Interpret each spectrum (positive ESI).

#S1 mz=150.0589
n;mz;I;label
1;150.0585;100;C5H12NO2S+ (precursor)
2;135.0322;1;
3;134.0392;1;
4;133.0324;46;C5H9O2S+ loss of NH3
5;127.9975;1;
6;115.1273;1;
7;105.0555;1;
8;105.0007;1;
9;104.0530;48;C4H10NS+ loss of CH2O2
10;103.0577;1;
11;102.0561;10;C4H8NO2+ loss of CH4S
12;87.0262;2;C4H7S+ loss of CH5NO2
13;84.0424;1;
What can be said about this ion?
[M+H]+ of C5H11NO2S: Methionine, CSCCC(N)C(=O)O. Class: Carboxylic acids and derivatives. Confidence 0.91. Elutes at 0.3 min.
Chance of each structure for C5H11NO2S [M+H]+: 91% Methionine, CSCCC(N)C(=O)O; 9% not listed

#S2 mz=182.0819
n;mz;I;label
1;182.0820;66;C9H12NO3+ (precursor)
2;166.0598;7;
3;165.0552;67;C9H9O3+ loss of NH3
4;159.9684;1;
5;148.0452;2;
6;147.0441;12;C9H7O2+ loss of H2O + NH3
7;137.0799;7;
8;136.0764;100;C8H10NO+ loss of CH2O2
9;124.0439;1;
10;123.0441;29;C7H7O2+ loss of C2H5NO
11;121.0654;2;C8H9O+ loss of CH3NO2
12;119.0492;14;C8H7O+ loss of CH5NO2
13;91.0536;4;C7H7+ loss of C2H5NO3
Identity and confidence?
[M+H]+, C9H11NO3, NC(Cc1ccc(O)cc1)C(=O)O, Tyrosine [level 2]. Class: Carboxylic acids and derivatives. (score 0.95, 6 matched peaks). Elutes at 0.3 min.

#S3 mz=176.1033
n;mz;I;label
1;176.1054;71;C6H14N3O3+ (precursor)
2;167.0259;4;
3;160.0778;4;
4;159.0766;100;C6H11N2O3+ loss of NH3
5;158.0971;3;
6;157.0962;3;
7;135.0171;3;
8;134.0821;2;
9;133.0964;3;C5H13N2O2+ loss of HNCO
10;131.0805;2;
11;130.0807;2;
12;130.0493;7;
13;129.1036;21;
14;120.0820;3;
15;119.0880;6;
16;118.0872;16;
17;116.0701;13;C5H10NO2+ loss of CH4N2O
18;115.0875;4;C5H11N2O+ loss of CH3NO2
19;114.0550;5;C5H8NO2+ loss of CH6N2O
20;113.0695;25;
21;84.0823;2;
22;84.0443;7;
What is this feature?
Level 3: C6H13N3O3 | [M+H]+ | Citrulline or isomer | N=C(O)NCCCC(N)C(=O)O. Belongs to Organic acids and derivatives > Carboxylic acids and derivatives. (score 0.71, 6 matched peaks). Elutes at 0.3 min.

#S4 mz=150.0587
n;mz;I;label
1;150.0584;100;C5H12NO2S+ (precursor)
2;139.9938;1;
3;135.0384;1;
4;134.0373;1;
5;133.1373;1;
6;133.0316;56;C5H9O2S+ loss of NH3
7;132.0688;1;
8;128.0238;1;
9;110.0337;1;
10;105.0523;1;
11;104.0526;47;C4H10NS+ loss of CH2O2
12;103.0629;1;
13;102.0542;12;C4H8NO2+ loss of CH4S
14;93.0492;1;
15;87.0264;1;
16;85.0288;1;
Which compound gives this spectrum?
[M+H]+ of C5H11NO2S: Methionine, CSCCC(N)C(=O)O. Class: Carboxylic acids and derivatives. Confidence 0.91. Elutes at 0.4 min.
Chance of each structure for C5H11NO2S [M+H]+: 91% Methionine, CSCCC(N)C(=O)O; 9% not listed

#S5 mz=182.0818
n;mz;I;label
1;182.0816;66;C9H12NO3+ (precursor)
2;166.0587;4;
3;165.0555;72;C9H9O3+ loss of NH3
4;159.9704;4;
5;148.0445;1;
6;147.0443;14;C9H7O2+ loss of H2O + NH3
7;141.9616;2;
8;137.0792;5;
9;136.0757;100;C8H10NO+ loss of CH2O2
10;136.0228;1;
11;131.9712;1;
12;124.0466;2;
13;123.0446;30;C7H7O2+ loss of C2H5NO
14;121.0636;2;
15;119.0500;14;C8H7O+ loss of CH5NO2
16;118.0653;1;
17;109.0664;1;
18;95.0496;1;C6H7O+ loss of C3H5NO2
19;91.0542;3;C7H7+ loss of C2H5NO3
Annotation?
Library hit: Tyrosine; C9H11NO3; [M+H]+; c1cc(CC(N)C(=O)O)ccc1O. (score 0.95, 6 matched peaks). Elutes at 0.4 min.

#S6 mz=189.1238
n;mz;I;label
1;189.1238;100;C8H17N2O3+ (precursor)
2;178.9761;4;
3;172.0582;4;
4;171.1145;4;C8H15N2O2+ loss of H2O
5;167.0160;5;
6;166.9905;4;
7;163.1500;6;
8;162.0076;5;
9;148.9857;8;
10;147.9767;5;
11;145.0701;5;
12;143.1167;6;
13;143.0460;5;
14;130.0499;7;C5H8NO3+ loss of C3H9N
15;129.1031;10;C6H13N2O+ loss of C2H4O2
16;126.0862;7;
17;125.9888;10;
18;118.0863;51;C5H12NO2+ loss of C3H5NO
19;102.9677;5;
20;86.0878;5;
21;84.9603;8;
22;84.0802;5;C5H10N+
Which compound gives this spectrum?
Likely formula C8H16N2O3 ([M+H]+, ion C8H17N2O3+). Confidence 0.98. Elutes at 0.5 min.
Chance of each structure for C8H16N2O3 [M+H]+: 5% Ala-Val, CC(N)C(=O)NC(C(=O)O)C(C)C; 5% 2-(3-aminopropanoylamino)-3-methylbutanoic acid, CC(C)C(NC(=O)CCN)C(=O)O; 90% not listed

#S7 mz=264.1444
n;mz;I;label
1;264.1443;9;C11H22NO6+ (precursor)
2;255.1107;4;
3;247.1379;9;
4;247.0777;4;
5;246.1337;32;C11H20NO5+ loss of H2O
6;229.1338;4;
7;228.1220;9;C11H18NO4+ loss of 2 H2O
8;200.1269;13;C10H18NO3+ loss of CH2O2 + H2O
9;172.0616;3;
10;166.0580;4;
11;154.0524;4;
12;150.0588;3;
13;147.0810;3;
14;140.9859;3;
15;133.1057;14;
16;132.1019;100;C6H14NO2+
17;128.1081;5;C7H14NO+
18;127.9841;3;
19;122.0499;4;
20;111.1123;3;
21;87.0987;3;
22;86.0960;29;C5H12N+
Annotation?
Likely formula C11H21NO6 ([M+H]+, ion C11H22NO6+). Class: Carboxylic acids and derivatives. Confidence 0.95. Elutes at 0.5 min.
Chance of each structure for C11H21NO6 [M+H]+: 8% CC(C)CC(NCC(=O)C(O)C(O)CO)C(=O)O; 3% CC(C)CC(NC1OC(CO)C(O)C1O)C(=O)O (in silico); 3% CC(C)CC(NC(=O)CC(O)C(O)CO)C(=O)O (in silico); 86% not listed

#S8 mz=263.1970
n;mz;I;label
1;256.1735;2;
2;246.1324;20;
3;228.1274;7;
4;220.0994;2;
5;218.1299;4;
6;208.1801;2;
7;203.0578;2;
8;200.1361;3;
9;197.0091;2;
10;175.1144;3;
11;149.1286;2;
12;132.1023;100;C6H14NO2+
13;132.0786;2;
14;131.0870;3;
15;130.9617;2;
16;102.0311;2;
17;95.0856;3;
18;89.0726;2;
19;87.0986;3;
20;86.0969;24;C5H12N+
21;84.0426;5;
22;81.0450;3;
Best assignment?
Composition C12H27N2O4+; not identified further. Class: Carboxylic acids and derivatives. Confidence 1.00. Elutes at 0.6 min.

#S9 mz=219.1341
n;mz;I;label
1;219.1348;100;C9H19N2O4+ (precursor)
2;203.0799;7;
3;201.1235;18;C9H17N2O3+ loss of H2O
4;200.9659;5;
5;200.1288;10;
6;177.9574;7;
7;175.0923;6;
8;173.1299;50;C8H17N2O2+ loss of CH2O2
9;157.0539;9;
10;132.1063;8;
11;130.0507;6;C5H8NO3+ loss of C4H11NO
12;128.1097;5;
13;127.0363;6;
14;87.0978;10;
15;85.0292;6;C4H5O2+
16;84.9616;8;
Identity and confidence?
Likely formula C9H18N2O4 ([M+H]+, ion C9H19N2O4+). Confidence 0.92. Elutes at 0.6 min.
Chance of each structure for C9H18N2O4 [M+H]+: 13% Serylleucine, CC(C)CC(NC(=O)C(N)CO)C(=O)O; 8% CC(C)CC(NC(=O)C(O)CN)C(=O)O; 79% not listed

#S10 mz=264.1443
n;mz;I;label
1;264.1445;25;C11H22NO6+ (precursor)
2;247.1386;2;
3;246.1338;26;C11H20NO5+ loss of H2O
4;246.1056;2;
5;234.9529;2;
6;228.1219;11;C11H18NO4+ loss of 2 H2O
7;218.1344;3;
8;216.9893;2;
9;200.1277;9;C10H18NO3+ loss of CH2O2 + H2O
10;182.1201;3;
11;166.0977;3;
12;158.9946;2;
13;154.1173;2;
14;154.0490;2;
15;132.1011;100;C6H14NO2+
16;126.0588;4;
17;124.0434;2;
18;113.0703;2;
19;110.0715;3;
20;87.0936;2;
21;87.0290;5;
22;86.0955;11;C5H12N+
What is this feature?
Likely formula C11H21NO6 ([M+H]+, ion C11H22NO6+). Class: Carboxylic acids and derivatives. Confidence 0.95. Elutes at 0.6 min.
Chance of each structure for C11H21NO6 [M+H]+: 8% CC(C)CC(NCC(=O)C(O)C(O)CO)C(=O)O; 3% CC(C)CC(NC1OC(CO)C(O)C1O)C(=O)O (in silico); 3% CC(C)CC(NC(=O)CC(O)C(O)CO)C(=O)O (in silico); 86% not listed

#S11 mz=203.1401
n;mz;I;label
1;203.1408;100;C9H19N2O3+ (precursor)
2;190.8350;7;
3;181.1098;7;
4;175.9658;5;
5;169.1167;7;
6;168.0658;5;
7;164.8908;10;
8;161.9520;5;
9;157.1341;22;C8H17N2O+ loss of CH2O2
10;156.1414;6;
11;147.1130;10;C6H15N2O2+ loss of C3H4O
12;145.0645;6;
13;144.9750;5;
14;144.0658;9;C6H10NO3+ loss of C3H9N
15;141.1023;6;C7H13N2O+ loss of C2H6O2
16;138.0535;7;
17;136.0741;10;
18;134.0747;5;
19;133.1058;13;
20;132.1000;36;
21;116.9740;6;
22;86.0969;62;C5H12N+
Best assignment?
Likely formula C9H18N2O3 ([M+H]+, ion C9H19N2O3+). Class: Carboxylic acids and derivatives. Confidence 0.93. Elutes at 0.8 min.
Chance of each structure for C9H18N2O3 [M+H]+: 10% Ala-Ile, CCC(C)C(NC(=O)C(C)N)C(=O)O; 6% Ala-Leu, CC(C)CC(NC(=O)C(C)N)C(=O)O; 5% H-Beta-Ala-Leu-OH, CC(C)CC(NC(=O)CCN)C(=O)O; 79% not listed

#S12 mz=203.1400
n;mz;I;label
1;203.1404;100;C9H19N2O3+ (precursor)
2;201.1236;5;
3;194.1172;6;
4;185.1254;10;
5;184.9712;4;
6;182.1131;5;
7;181.9522;8;
8;173.9860;16;
9;163.0670;4;
10;158.1242;10;
11;157.1394;14;
12;150.9624;5;
13;148.0628;5;
14;140.0080;6;
15;136.0938;5;
16;132.1021;63;C6H14NO2+ loss of C3H5NO
17;131.0997;4;
18;116.0690;5;
19;98.9666;6;
20;87.0987;5;
21;86.0971;95;C5H12N+
22;86.0571;4;
Identity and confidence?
Likely formula C9H18N2O3 ([M+H]+, ion C9H19N2O3+). Class: Carboxylic acids and derivatives. Confidence 0.94. Elutes at 0.8 min.
Chance of each structure for C9H18N2O3 [M+H]+: 32% Ala-Ile, CCC(C)C(NC(=O)C(C)N)C(=O)O; 12% Ala-Leu, CC(C)CC(NC(=O)C(C)N)C(=O)O; 4% H-Beta-Ala-Leu-OH, CC(C)CC(NC(=O)CCN)C(=O)O; 52% not listed

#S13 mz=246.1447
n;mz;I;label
1;246.1449;71;C10H20N3O4+ (precursor)
2;234.0356;15;
3;230.1277;21;
4;229.1185;100;C10H17N2O4+ loss of NH3
5;228.1336;22;C10H18N3O3+ loss of H2O
6;212.0917;49;
7;201.1193;15;
8;187.1112;25;
9;184.0987;14;
10;183.1124;20;C9H15N2O2+ loss of CH5NO2
11;175.1080;16;
12;171.1110;31;
13;169.0967;15;C8H13N2O2+ loss of C2H7NO2
14;167.0907;18;
15;166.0879;37;C9H12NO2+ loss of CH8N2O2
16;147.1186;21;
17;143.1160;18;
18;132.1046;26;
19;120.0804;20;
20;118.0857;21;C5H12NO2+
21;87.0541;36;C3H7N2O+
22;86.0967;13;C5H12N+
Identity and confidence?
C10H19N3O4, [M+H]+: Asparaginyl-Isoleucine or an isomer (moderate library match). CCC(C)C(NC(=O)C(N)CC(N)=O)C(=O)O. Belongs to Organic acids and derivatives > Carboxylic acids and derivatives. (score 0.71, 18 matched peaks). Elutes at 1.2 min.

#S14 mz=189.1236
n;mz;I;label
1;189.1227;100;C8H17N2O3+ (precursor)
2;182.9548;4;
3;174.1099;2;
4;171.1095;10;
5;170.0794;2;
6;165.9981;2;
7;165.1152;2;
8;162.9941;2;
9;162.0075;4;
10;144.1224;3;
11;144.0007;5;
12;143.1188;78;C7H15N2O+ loss of CH2O2
13;133.1047;4;
14;132.1016;69;C6H14NO2+ loss of C2H3NO
15;129.1007;3;
16;125.9849;2;
17;118.0884;2;
18;113.9667;2;
19;97.9908;2;
20;97.9684;5;
21;87.0993;3;
22;86.0962;27;C5H12N+
Which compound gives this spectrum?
C8H16N2O3, seen as [M+H]+. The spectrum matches Gly-Leu, CC(C)CC(NC(=O)CN)C(=O)O (MSI level 2). Stereochemistry is not determined. Compound class: Organic acids and derivatives / Carboxylic acids and derivatives. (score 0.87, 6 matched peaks). Elutes at 1.3 min.

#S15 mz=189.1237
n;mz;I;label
1;189.1240;100;C8H17N2O3+ (precursor)
2;183.8443;2;
3;181.9276;1;
4;174.9800;1;
5;173.1303;1;
6;171.9910;1;
7;171.1148;8;
8;170.9091;1;
9;144.1217;2;
10;143.1180;68;C7H15N2O+ loss of CH2O2
11;143.0773;1;
12;141.0724;1;
13;133.1060;3;
14;132.1013;59;C6H14NO2+ loss of C2H3NO
15;129.1023;2;
16;125.9772;2;
17;121.0083;1;
18;86.0964;20;C5H12N+
19;85.0851;1;
20;84.9630;2;
Which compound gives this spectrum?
Likely formula C8H16N2O3 ([M+H]+, ion C8H17N2O3+). Class: Carboxylic acids and derivatives. Confidence 0.93. Elutes at 1.3 min.
Chance of each structure for C8H16N2O3 [M+H]+: 15% Gly-Ile, CCC(C)C(NC(=O)CN)C(=O)O; 12% Gly-Leu, CC(C)CC(NC(=O)CN)C(=O)O; 73% not listed

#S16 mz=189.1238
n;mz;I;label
1;189.1240;100;C8H17N2O3+ (precursor)
2;183.1741;1;
3;176.0392;1;
4;172.1153;3;
5;171.1124;16;C8H15N2O2+ loss of H2O
6;170.0384;1;
7;165.0519;2;
8;162.0012;2;
9;159.9686;2;
10;144.1176;5;
11;143.9996;6;
12;143.1170;89;C7H15N2O+ loss of CH2O2
13;133.1042;2;
14;132.1019;65;C6H14NO2+ loss of C2H3NO
15;132.0555;1;
16;125.9822;2;
17;118.0879;1;
18;116.0002;1;
19;91.0594;1;
20;86.0963;38;C5H12N+
21;75.0564;1;
Best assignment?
Likely formula C8H16N2O3 ([M+H]+, ion C8H17N2O3+). Class: Carboxylic acids and derivatives. Confidence 0.99. Elutes at 1.3 min.
Chance of each structure for C8H16N2O3 [M+H]+: 17% Gly-Ile, CCC(C)C(NC(=O)CN)C(=O)O; 83% not listed

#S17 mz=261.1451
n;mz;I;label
1;261.1483;6;
2;244.1335;9;
3;243.1357;100;C11H19N2O4+ loss of H2O
4;242.1511;44;
5;223.1008;6;
6;197.1283;32;C10H17N2O2+ loss of CH2O2 + H2O
7;196.1486;4;
8;166.9719;4;
9;148.1178;5;
10;143.1163;4;
11;142.0341;5;
12;132.1031;35;C6H14NO2+
13;129.0671;8;C5H9N2O2+
14;128.0541;6;
15;127.0853;4;
16;123.0821;4;
17;120.0815;4;C8H10N+
18;101.0723;7;C4H9N2O+
19;86.0956;19;C5H12N+
20;84.0811;13;C5H10N+
21;84.0430;22;
22;83.0595;4;C4H7N2+
Which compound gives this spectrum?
Likely formula C11H20N2O5 ([M+H]+, ion C11H21N2O5+). Class: Carboxylic acids and derivatives. Confidence 0.96. Elutes at 1.3 min.
Chance of each structure for C11H20N2O5 [M+H]+: 17% Glu-Leu, CC(C)CC(NC(=O)C(N)CCC(=O)O)C(=O)O; 14% glutamylisoleucine, CCC(C)C(NC(=O)C(N)CCC(=O)O)C(=O)O; 5% gamma-Glutamylleucine, CC(C)CC(NC(=O)CCC(N)C(=O)O)C(=O)O; 64% not listed

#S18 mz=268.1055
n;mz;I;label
1;259.1474;8;
2;239.1769;10;
3;239.0465;8;
4;227.1196;11;
5;223.0389;11;
6;222.0811;7;
7;202.0822;7;C7H12N3O4+ loss of C3H2N2
8;189.1257;9;
9;183.1141;6;
10;180.0667;8;
11;177.0066;6;
12;176.1221;8;
13;156.0481;10;
14;153.0530;12;
15;152.1179;7;C8H14N3+
16;152.0567;100;C5H6N5O+
17;135.0272;8;
18;131.0530;7;
19;120.0815;58;C8H10N+
20;109.1011;8;
21;99.0431;6;
22;84.0800;10;C5H10N+
What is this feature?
Composition C10H14N5O4+; not identified further. Confidence 0.92. Elutes at 1.4 min.
Chance of each structure for C10H13N5O4 [M+H]+: 7% 2'-Deoxyguanosine, N=c1nc(O)c2ncn(C3CC(O)C(CO)O3)c2[nH]1; 4% Nc1nc(=O)c2ncn(C3OC(CO)CC3O)c2[nH]1; 89% not listed

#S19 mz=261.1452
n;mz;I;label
1;245.1396;4;
2;244.1334;13;
3;243.1338;100;C11H19N2O4+ loss of H2O
4;243.0251;4;
5;242.1512;39;
6;233.0248;3;
7;225.1245;11;C11H17N2O3+ loss of 2 H2O
8;197.1291;23;C10H17N2O2+ loss of CH2O2 + H2O
9;191.1166;4;
10;171.1059;4;
11;170.1189;6;C9H16NO2+ loss of C2H5NO3
12;147.1122;4;C6H15N2O2+
13;132.1004;16;
14;118.0841;6;
15;115.0872;3;
16;107.0490;3;
17;102.0540;6;C4H8NO2+
18;97.0252;4;
19;87.1018;4;
20;84.0806;3;
21;84.0431;9;
22;83.0601;4;
What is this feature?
Likely formula C11H20N2O5 ([M+H]+, ion C11H21N2O5+). Class: Carboxylic acids and derivatives. Confidence 0.96. Elutes at 1.4 min.
Chance of each structure for C11H20N2O5 [M+H]+: 17% Glu-Leu, CC(C)CC(NC(=O)C(N)CCC(=O)O)C(=O)O; 14% glutamylisoleucine, CCC(C)C(NC(=O)C(N)CCC(=O)O)C(=O)O; 5% gamma-Glutamylleucine, CC(C)CC(NC(=O)CCC(N)C(=O)O)C(=O)O; 64% not listed

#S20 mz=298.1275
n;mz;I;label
1;298.1313;44;C14H20NO6+ (precursor)
2;281.1240;15;
3;280.1201;100;C14H18NO5+ loss of H2O
4;279.2362;6;
5;262.1082;26;C14H16NO4+ loss of 2 H2O
6;261.0846;7;
7;253.1043;6;
8;252.1104;8;
9;235.1163;7;
10;234.1135;38;C13H16NO3+ loss of CH2O2 + H2O
11;216.1051;10;
12;209.9911;6;
13;175.0771;7;C11H11O2+
14;166.0710;34;C5H12NO5+
15;162.0923;13;C10H12NO+
16;156.0817;10;C11H10N+
17;152.0582;16;
18;135.0280;6;C4H7O5+
19;131.0568;12;
20;121.0805;10;
21;120.0807;17;C8H10N+
22;91.0546;9;C7H7+
What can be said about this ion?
Best ion formula, uncertain: C14H20NO6+. Confidence 0.83. Elutes at 1.6 min.

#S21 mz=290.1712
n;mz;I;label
1;290.1696;48;C12H24N3O5+ (precursor)
2;288.2127;36;
3;272.1569;28;
4;262.1161;17;
5;248.1580;25;
6;233.1504;23;C10H21N2O4+ loss of C2H3NO
7;201.1222;43;C9H17N2O3+ loss of C3H7NO2
8;175.1197;27;
9;173.1287;93;C8H17N2O2+
10;173.0931;20;C7H13N2O3+
11;171.1116;37;
12;159.0768;100;C6H11N2O3+
13;143.1198;47;
14;136.0809;18;
15;132.1021;67;C6H14NO2+
16;131.0777;22;
17;130.0931;17;
18;129.0650;16;C5H9N2O2+
19;120.0810;17;C8H10N+
20;86.0968;69;C5H12N+
21;86.0599;31;C4H8NO+
22;84.0430;17;
Best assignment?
Likely formula C12H23N3O5 ([M+H]+, ion C12H24N3O5+). Confidence 0.99. Elutes at 1.6 min.
Chance of each structure for C12H23N3O5 [M+H]+: 16% Ser-Ala-Ile, CCC(C)C(NC(=O)C(C)NC(=O)C(N)CO)C(=O)O; 4% Ala-Ser-Ile, CCC(C)C(NC(=O)C(CO)NC(=O)C(C)N)C(=O)O; 3% Ser-Ala-Leu, CC(C)CC(NC(=O)C(C)NC(=O)C(N)CO)C(=O)O; 77% not listed

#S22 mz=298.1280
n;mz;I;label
1;298.1313;30;C14H20NO6+ (precursor)
2;284.1338;10;
3;281.1286;14;
4;280.1200;100;C14H18NO5+ loss of H2O
5;262.1037;30;
6;262.0779;13;
7;234.1119;44;C13H16NO3+ loss of CH2O2 + H2O
8;216.1016;9;C13H14NO2+ loss of CH6O4
9;207.0848;11;
10;168.0856;10;C5H14NO5+
11;166.0741;22;
12;152.0564;27;C4H10NO5+
13;144.0839;10;
14;136.0775;10;
15;132.0803;11;C9H10N+
16;131.0566;9;
17;130.0659;17;C9H8N+
18;129.1022;15;
19;121.0863;17;C5H13O3+
20;120.0803;23;C8H10N+
21;110.0711;11;
22;84.0806;13;C5H10N+
Which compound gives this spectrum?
Best ion formula, uncertain: C14H20NO6+. Confidence 0.57. Elutes at 1.6 min.
Chance of each structure for C14H19NO6 [M+H]+: 15% COc1ccc(C=NC2C(O)OC(CO)C(O)C2O)cc1; 85% not listed

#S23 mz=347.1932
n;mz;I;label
1;347.1924;38;C14H27N4O6+ (precursor)
2;345.1655;8;
3;330.1689;18;C14H24N3O6+ loss of NH3
4;329.1787;15;
5;312.1581;8;C14H22N3O5+ loss of H2O + NH3
6;271.1293;9;C12H19N2O5+ loss of C2H8N2O
7;247.1133;13;
8;243.1354;13;C11H19N2O4+
9;233.1525;14;
10;229.1173;14;C10H17N2O4+
11;219.1336;8;C9H19N2O4+
12;217.0836;19;C8H13N2O5+
13;216.0993;100;C8H14N3O4+
14;213.1599;16;C11H21N2O2+
15;201.1207;15;
16;199.0718;9;C8H11N2O4+
17;188.1005;18;
18;143.0823;9;C6H11N2O2+
19;130.0854;8;
20;118.0891;8;
21;105.0674;13;
22;86.0959;32;C5H12N+
What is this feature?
Likely formula C14H26N4O6 ([M+H]+, ion C14H27N4O6+). Confidence 0.91. Elutes at 1.7 min.

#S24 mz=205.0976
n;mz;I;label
1;205.0973;27;C11H13N2O2+ (precursor)
2;189.0738;8;
3;188.0710;100;C11H10NO2+ loss of NH3
4;170.0609;3;C11H8NO+ loss of H2O + NH3
5;159.0916;6;C10H11N2+ loss of CH2O2
6;147.0634;2;
7;146.0607;30;C9H8NO+ loss of C2H5NO
8;144.0808;7;C10H10N+ loss of CH3NO2
9;143.0739;3;
10;142.0655;2;C10H8N+ loss of CH5NO2
11;132.0822;2;C9H10N+ loss of C2H3NO2
12;130.0669;1;
13;118.0642;7;C8H8N+ loss of C3H5NO2
14;117.0635;1;
15;115.0536;2;C9H7+ loss of C2H6N2O2
What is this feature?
Tryptophan, C11H12N2O2, [M+H]+, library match (level 2). SMILES NC(Cc1c[nH]c2ccccc12)C(=O)O Alternative with the same formula: O=C(O)CNCc1c[nH]c2ccccc12. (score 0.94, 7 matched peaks). Elutes at 1.7 min.

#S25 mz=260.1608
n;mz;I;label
1;243.1333;38;C11H19N2O4+ loss of NH3
2;228.1374;8;
3;227.1778;13;
4;215.1389;10;C10H19N2O3+ loss of CH3NO
5;197.1300;32;C10H17N2O2+ loss of CH5NO2
6;175.1175;21;
7;171.1110;14;
8;159.0792;11;
9;157.1013;9;
10;147.1109;24;
11;143.1192;20;C7H15N2O+
12;138.0958;9;
13;132.1020;100;C6H14NO2+
14;130.0854;21;C6H12NO2+
15;130.0671;14;
16;129.0654;72;C5H9N2O2+
17;120.0844;14;
18;115.0835;8;
19;102.0571;9;
20;101.0711;33;C4H9N2O+
21;86.0962;80;C5H12N+
22;84.0450;23;C4H6NO+
Annotation?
Likely formula C11H21N3O4 ([M+H]+, ion C11H22N3O4+). Confidence 0.88. Elutes at 1.7 min.

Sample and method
Sample origin: Mus musculus
Mass spectrometer: maXis
Study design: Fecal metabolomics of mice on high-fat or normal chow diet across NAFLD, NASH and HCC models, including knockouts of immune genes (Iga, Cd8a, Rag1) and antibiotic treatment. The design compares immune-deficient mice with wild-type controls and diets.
Sample metadata: method: reverse phase C18, ESI positive, maXis Impact HD; antibiotics: none; strain: FVB; time: 5 months; genotype: Cd8a knockout; treatment: high-fat diet; extract: ethanol-water (9:1); material: feces; health: FVB NASH driven HCC, CD8ko
Title: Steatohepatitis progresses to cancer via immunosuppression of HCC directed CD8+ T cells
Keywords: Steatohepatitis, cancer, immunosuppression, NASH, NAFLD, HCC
